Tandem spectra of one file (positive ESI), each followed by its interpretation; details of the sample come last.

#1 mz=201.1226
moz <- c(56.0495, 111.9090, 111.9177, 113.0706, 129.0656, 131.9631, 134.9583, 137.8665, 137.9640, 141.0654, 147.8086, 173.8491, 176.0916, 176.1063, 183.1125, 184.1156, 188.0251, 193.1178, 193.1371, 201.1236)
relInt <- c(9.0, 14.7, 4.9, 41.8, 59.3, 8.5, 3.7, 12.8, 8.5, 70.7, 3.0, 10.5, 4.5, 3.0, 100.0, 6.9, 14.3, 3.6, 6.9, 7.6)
Ion C9H17N2O3+, likely [M+H]+ of C9H16N2O3; structure open. Confidence 0.94. Eluted at 3.7 min.
Peaks:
201.1236: precursor
183.1125: C9H15N2O2+
141.0654: C6H9N2O2+
129.0656: C5H9N2O2+
113.0706: C5H9N2O+
56.0495: C3H6N+

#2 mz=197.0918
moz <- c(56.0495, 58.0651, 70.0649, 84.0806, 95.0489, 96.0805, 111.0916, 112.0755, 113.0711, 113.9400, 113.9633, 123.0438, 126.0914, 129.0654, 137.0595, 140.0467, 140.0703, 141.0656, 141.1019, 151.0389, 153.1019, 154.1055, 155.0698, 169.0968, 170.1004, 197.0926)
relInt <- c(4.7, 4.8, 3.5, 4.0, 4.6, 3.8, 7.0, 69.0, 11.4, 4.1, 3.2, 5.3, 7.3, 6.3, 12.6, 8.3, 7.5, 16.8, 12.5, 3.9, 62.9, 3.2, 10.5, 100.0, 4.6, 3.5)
Composition C9H13N2O3+; not identified further. Confidence 1.00. Eluted at 3.9 min.
Peaks:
197.0926: precursor
169.0968: C8H13N2O2+
155.0698: C8H11O3+
153.1019: C8H13N2O+
141.1019: C7H13N2O+
141.0656: C6H9N2O2+
140.0703: C7H10NO2+
137.0595: C8H9O2+
129.0654: C5H9N2O2+
126.0914: C7H12NO+
123.0438: C7H7O2+
113.0711: C5H9N2O+
112.0755: C6H10NO+
111.0916: C6H11N2+
95.0489: C6H7O+
58.0651: C3H8N+
56.0495: C3H6N+

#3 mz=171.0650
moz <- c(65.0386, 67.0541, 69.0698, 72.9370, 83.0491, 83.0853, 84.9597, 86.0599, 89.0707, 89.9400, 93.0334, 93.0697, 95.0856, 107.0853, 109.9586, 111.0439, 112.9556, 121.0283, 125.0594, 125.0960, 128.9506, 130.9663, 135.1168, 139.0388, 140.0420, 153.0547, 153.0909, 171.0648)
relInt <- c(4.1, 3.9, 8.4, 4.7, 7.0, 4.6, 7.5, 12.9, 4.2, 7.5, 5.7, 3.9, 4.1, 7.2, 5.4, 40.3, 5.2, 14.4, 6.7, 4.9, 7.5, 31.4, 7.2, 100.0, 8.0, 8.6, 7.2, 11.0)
Ion C8H11O4+, likely [M+H]+ of C8H10O4; structure open. Confidence 0.97. Eluted at 4.0 min.
Peaks:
171.0648: precursor
153.0547: C8H9O3+
139.0388: C7H7O3+
125.0594: C7H9O2+
121.0283: C7H5O2+
111.0439: C6H7O2+
93.0334: C6H5O+
83.0853: C6H11+
83.0491: C5H7O+
69.0698: C5H9+
65.0386: C5H5+

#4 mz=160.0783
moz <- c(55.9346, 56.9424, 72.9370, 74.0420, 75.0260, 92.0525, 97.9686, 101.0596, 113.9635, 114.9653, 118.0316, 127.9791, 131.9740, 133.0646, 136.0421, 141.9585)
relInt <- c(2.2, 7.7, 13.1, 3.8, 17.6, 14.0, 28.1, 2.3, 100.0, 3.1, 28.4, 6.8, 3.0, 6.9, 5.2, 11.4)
Unknown. Eluted at 4.1 min.

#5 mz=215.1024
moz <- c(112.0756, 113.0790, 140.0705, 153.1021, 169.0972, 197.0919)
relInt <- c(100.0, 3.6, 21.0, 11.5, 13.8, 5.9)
Ion C9H15N2O4+, likely [M+H]+ of C9H14N2O4; structure open. Confidence 0.97. Eluted at 4.1 min.
Structure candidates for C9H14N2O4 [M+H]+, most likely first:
CC(C(=O)NCC(=O)O)N1CCCC1=O (in silico): 0.08
2-[[(2S)-1-acetylpyrrolidine-2-carbonyl]amino]acetic acid, CC(=O)N1CCCC1C(=O)NCC(=O)O (in silico): 0.03
none of these: 0.89
Peaks:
197.0919: C9H13N2O3+
169.0972: C8H13N2O2+
153.1021: C8H13N2O+
140.0705: C7H10NO2+
112.0756: C6H10NO+

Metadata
Listed for the study as a whole: Aspergillaceae sp., Meruliaceae sp.
Mass spectrometer: Q Exactive Plus
Preparation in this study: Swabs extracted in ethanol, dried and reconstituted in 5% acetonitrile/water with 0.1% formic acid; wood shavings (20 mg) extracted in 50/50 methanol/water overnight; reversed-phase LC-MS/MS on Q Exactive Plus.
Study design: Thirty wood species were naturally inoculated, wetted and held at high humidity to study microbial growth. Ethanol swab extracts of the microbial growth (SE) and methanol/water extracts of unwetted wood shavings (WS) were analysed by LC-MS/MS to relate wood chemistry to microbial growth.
Run details: extract: 50/50 methanol/water; material: unwetted wood shavings
Dataset: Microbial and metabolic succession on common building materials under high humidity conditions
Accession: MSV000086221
